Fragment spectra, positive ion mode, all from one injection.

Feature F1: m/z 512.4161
89.0611 | 7
133.0858 | 14 "C6H13O3+"
177.1120 | 6 "C8H17O4+"
221.1381 | 2
239.1489 | 2
283.1759 | 2 "C12H27O7+"
327.2018 | 49 "C14H31O8+ (loss of C12H27N)"
495.3908 | 11 "C26H55O8+ (loss of NH3)"
512.4171 | 100 "C26H58NO8+ precursor"
Which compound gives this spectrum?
C26H58NO8+; most likely C26H54O8 as [M+NH4]+. No structure assigned. Retention 1.6 min.
Candidates for C26H54O8 [M+NH4]+, with the chance of each: Dodecylheptaglycol, CCCCCCCCCCCCOCCOCCOCCOCCOCCOCCOCCO: 18%; CCCCCCCCCCC(C)OCCOCCOCCOCCOCCOCCOCCO (in silico): 7%; CCCCCCCC(CCCC)OCCOCCOCCOCCOCCOCCOCCO: 6%; none of these: 69%

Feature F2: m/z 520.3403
86.0973 | 2 "C5H12N+"
104.1076 | 10 "C5H14NO+"
125.0003 | 3 "C2H6O4P+"
184.0735 | 43 "C5H15NO4P+"
337.2747 | 2 "C21H37O3+ (loss of C5H14NO4P)"
502.3315 | 17 "C26H49NO6P+ (loss of H2O)"
520.3403 | 100 "C26H51NO7P+ precursor"
What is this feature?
lysophosphatidylcholine; LPC 18:2; C26H50NO7P; [M+H]+. The chain is known only by its carbons and double bonds. Retention 1.3 min.

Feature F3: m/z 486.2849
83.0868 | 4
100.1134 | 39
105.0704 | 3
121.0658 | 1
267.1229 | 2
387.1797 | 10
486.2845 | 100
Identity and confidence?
Not annotated. Retention 0.5 min.

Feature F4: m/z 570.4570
89.0608 | 6
133.0863 | 12 "C6H13O3+"
177.1121 | 7 "C8H17O4+"
221.1389 | 2 "C10H21O5+"
283.1756 | 2
327.2025 | 3 "C14H31O8+"
371.2296 | 47 "C16H35O9+ (loss of C13H29N)"
511.2812 | 1
512.3642 | 3
553.4335 | 7 "C29H61O9+ (loss of NH3)"
570.4592 | 100 "C29H64NO9+ precursor"
Which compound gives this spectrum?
C29H64NO9+; most likely C29H60O9 as [M+NH4]+. No structure assigned. Likely class: Organooxygen compounds. Retention 1.9 min.
Candidates for C29H60O9 [M+NH4]+, with the chance of each: CCCCCCCCCCCC(C)OCCOCCOCCOCCOCCOCCOCCOCCO: 23%; CCCCCCCCCCCCCOCCOCCOCCOCCOCCOCCOCCOCCO: 6%; CCCCCCC(CCCCCC)OCCOCCOCCOCCOCCOCCOCCOCCO (in silico): 3%; none of these: 68%

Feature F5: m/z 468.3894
89.0598 | 9
133.0859 | 13
177.1116 | 8
221.1427 | 2
283.1754 | 65 "C12H27O7+ (loss of C12H27N)"
451.3620 | 22 "C24H51O7+ (loss of NH3)"
468.3892 | 100 "C24H54NO7+ precursor"
Which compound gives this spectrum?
C24H54NO7+; most likely C24H50O7 as [M+NH4]+. No structure assigned. Retention 1.6 min.
Candidates for C24H50O7 [M+NH4]+, with the chance of each: Hexaethylene glycol monododecyl ether, CCCCCCCCCCCCOCCOCCOCCOCCOCCOCCO: 45%; CCCCCCCCCCC(C)OCCOCCOCCOCCOCCOCCO (in silico): 4%; CCCCCCCC(CCCC)OCCOCCOCCOCCOCCOCCO: 3%; none of these: 48%

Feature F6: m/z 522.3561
86.0978 | 1
104.1076 | 7 "C5H14NO+"
125.0000 | 2 "C2H6O4P+"
184.0737 | 31 "C5H15NO4P+"
339.2895 | 2 "C21H39O3+ (loss of C5H14NO4P)"
504.3464 | 13 "C26H51NO6P+ (loss of H2O)"
522.3560 | 100 "C26H53NO7P+ precursor"
Identity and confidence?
lysophosphatidylcholine; LPC 18:1; C26H52NO7P; [M+H]+. Retention 1.8 min.

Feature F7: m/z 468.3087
60.0808 | 1
83.0884 | 1
100.1127 | 10 "C6H14N+"
104.1068 | 4 "C5H14NO+"
124.9954 | 1
166.0655 | 1 "C12H8N+"
184.0720 | 19 "C5H15NO4P+"
258.1039 | 1
258.1178 | 1
285.2404 | 1
391.2210 | 1
450.3010 | 8
451.1590 | 1
466.7928 | 2
468.3050 | 100 "C22H47NO7P+ precursor"
Which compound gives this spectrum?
Lipid: LPC 14:0 (C22H46NO7P, [M+H]+). The spectrum gives chain length, not branching or attachment site. Retention 1.1 min.

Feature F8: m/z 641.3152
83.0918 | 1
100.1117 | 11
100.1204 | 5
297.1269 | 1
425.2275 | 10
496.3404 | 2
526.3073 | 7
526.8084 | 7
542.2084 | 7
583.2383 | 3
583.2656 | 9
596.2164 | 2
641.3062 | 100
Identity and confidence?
Unassigned. Retention 1.5 min.

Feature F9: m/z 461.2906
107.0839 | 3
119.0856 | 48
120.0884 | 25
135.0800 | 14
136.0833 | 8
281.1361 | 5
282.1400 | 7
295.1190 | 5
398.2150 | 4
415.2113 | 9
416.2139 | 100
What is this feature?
No confident match or formula. Retention 0.5 min.

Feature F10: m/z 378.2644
55.0579 | 3
83.0859 | 12 "C6H11+"
100.1124 | 100 "C6H14N+"
129.0174 | 6 "C5H5O4+"
185.0794 | 7
259.1541 | 8
279.0955 | 15
361.2267 | 7
378.2632 | 52 "C22H36NO4+ precursor"
Which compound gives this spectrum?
C22H36NO4+; most likely C22H35NO4 as [M+H]+. No structure assigned. Retention 1.1 min.

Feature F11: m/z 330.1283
91.0556 | 4
91.0673 | 1
93.0708 | 3 "C7H9+"
98.9846 | 2
120.0837 | 7 "C5H14NS+"
121.0116 | 1
134.0469 | 2
136.0761 | 8 "C8H10NO+ (loss of C9H10N2OS)"
149.0224 | 7
149.0687 | 9
150.0916 | 14 "C9H12NO+ (loss of C8H8N2OS)"
151.0987 | 4 "C9H13NO+•"
166.0310 | 7 "C8H8NOS+ (loss of C9H12N2O)"
182.0628 | 39 "C9H12NOS+ (loss of C8H8N2O)"
205.0840 | 5
254.1235 | 1
282.1204 | 1
285.0992 | 4
295.2255 | 2
295.2416 | 2
296.1476 | 4
297.1426 | 5
297.1551 | 6
313.1114 | 2
313.1422 | 4
330.1279 | 100 "C17H20N3O2S+ precursor"
What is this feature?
C17H19N3O2S, [M+H]+: Ufiprazole or an isomer (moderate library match). COc1ccc2nc(SCc3ncc(C)c(OC)c3C)[nH]c2c1. Retention 0.5 min.

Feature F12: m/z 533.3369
98.9839 | 51 "H4O4P+"
155.0475 | 36 "C4H12O4P+"
211.1082 | 49 "C8H20O4P+"
267.1728 | 100
533.3389 | 92 "C24H55O8P2+ precursor"
What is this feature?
Composition C24H55O8P2+; not identified further. Retention 1.1 min.

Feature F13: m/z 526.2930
100.1103 | 2
105.0734 | 1
119.0834 | 1
293.2151 | 1
311.2378 | 1
354.2931 | 1
385.2738 | 38 "C25H37O3+ (loss of C2H8NO4P)"
467.2545 | 1
467.2720 | 2
508.2897 | 14
526.2939 | 100 "C27H45NO7P+ precursor"
Best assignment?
Level 3: LPE 22:6 | C27H44NO7P | [M+H]+. Retention 1.3 min.

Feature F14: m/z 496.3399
86.0977 | 3
104.1079 | 13 "C5H14NO+"
125.0001 | 5 "C2H6O4P+"
184.0736 | 57 "C5H15NO4P+"
258.1110 | 2
313.2740 | 5 "C19H37O3+ (loss of C5H14NO4P)"
419.2575 | 2
478.3313 | 26 "C24H49NO6P+ (loss of H2O)"
496.3404 | 100 "C24H51NO7P+ precursor"
Identity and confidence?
Level 3: LPC 16:0 | C24H50NO7P | [M+H]+. Retention 1.6 min.

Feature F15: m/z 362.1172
93.0690 | 2 "C7H9+"
108.0761 | 1
120.0818 | 8
121.0903 | 1
134.0475 | 3 "C7H6N2O+•"
136.0721 | 3 "C3H10N3O3+"
149.0692 | 9
150.0902 | 13 "C9H12NO+ (piece *Cc1ncc(C)c(OC)c1C)"
151.0966 | 3
163.0503 | 1 "C8H7N2O2+ (loss of C9H13NO2S)"
166.0889 | 3
167.0283 | 2 "C7H7N2OS+ (loss of C10H13NO3)"
168.1008 | 6 "C9H14NO2+ (loss of C8H6N2O2S)"
195.0262 | 9 "C13H7S+ (loss of C4H13N3O4)"
214.0527 | 2 "C9H12NO3S+ (piece *S(=O)(=O)Cc1ncc(C)c(OC)c1C)"
214.0641 | 1
240.1097 | 2 "C11H16N2O4+•"
246.1318 | 1 "C15H20NS+ (loss of C2N2O4)"
257.0414 | 1
268.1072 | 4 "C15H14N3O2+ (loss of C2H6O2S)"
283.1289 | 6
298.1530 | 12 "C17H20N3O2+ (loss of O2S)"
298.1761 | 2
345.0121 | 4
362.1164 | 100 "C17H20N3O4S+ precursor"
What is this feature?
[M+H]+ of C17H19N3O4S: Omeprazole sulfone, COc1ccc2nc(S(=O)(=O)Cc3ncc(C)c(OC)c3C)[nH]c2c1. Retention 0.5 min.
Candidates for C17H19N3O4S [M+H]+, with the chance of each: Omeprazole sulfone, COc1ccc2nc(S(=O)(=O)Cc3ncc(C)c(OC)c3C)[nH]c2c1: 92%; none of these: 8%

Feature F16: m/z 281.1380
69.0363 | 13
83.0492 | 6 "C5H7O+ (loss of C10H14O4)"
85.0295 | 8
91.0556 | 11
105.0705 | 14 "C8H9+ (loss of C7H12O5)"
107.0860 | 39 "C8H11+ (loss of C7H10O5)"
111.0449 | 7 "C6H7O2+ (loss of C9H14O3)"
119.0876 | 8
129.0553 | 13 "C6H9O3+ (loss of C9H12O2)"
133.0653 | 58 "C9H9O+ (loss of C6H12O4)"
135.0808 | 100 "C9H11O+ (loss of C6H10O4)"
147.0657 | 12 "C6H11O4+ (loss of C9H10O)"
151.0756 | 4
263.1321 | 7
281.1387 | 92 "C15H21O5+ precursor"
What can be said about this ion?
Composition C15H21O5+; not identified further. Retention 0.7 min.

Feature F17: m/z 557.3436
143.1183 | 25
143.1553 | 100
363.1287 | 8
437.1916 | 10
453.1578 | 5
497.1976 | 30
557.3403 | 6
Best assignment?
Unassigned. Retention 0.6 min.

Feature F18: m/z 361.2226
68.9984 | 8
111.0088 | 22
129.0186 | 84 "C5H5O4+"
133.0627 | 5
139.0022 | 16
157.0136 | 7 "C6H5O5+"
163.0756 | 5
164.0758 | 7
185.0811 | 100 "C9H13O4+ (loss of C9H20O3)"
189.1268 | 11
240.9829 | 8
259.1529 | 41 "C13H23O5+ (loss of C5H10O2)"
301.0463 | 3
361.2218 | 38 "C18H33O7+ precursor"
What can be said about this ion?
[M+H]+ of Tributyl citrate (C18H32O7); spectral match. CCCCOC(=O)CC(O)(CC(=O)OCCCC)C(=O)OCCCC. Retention 1.4 min.

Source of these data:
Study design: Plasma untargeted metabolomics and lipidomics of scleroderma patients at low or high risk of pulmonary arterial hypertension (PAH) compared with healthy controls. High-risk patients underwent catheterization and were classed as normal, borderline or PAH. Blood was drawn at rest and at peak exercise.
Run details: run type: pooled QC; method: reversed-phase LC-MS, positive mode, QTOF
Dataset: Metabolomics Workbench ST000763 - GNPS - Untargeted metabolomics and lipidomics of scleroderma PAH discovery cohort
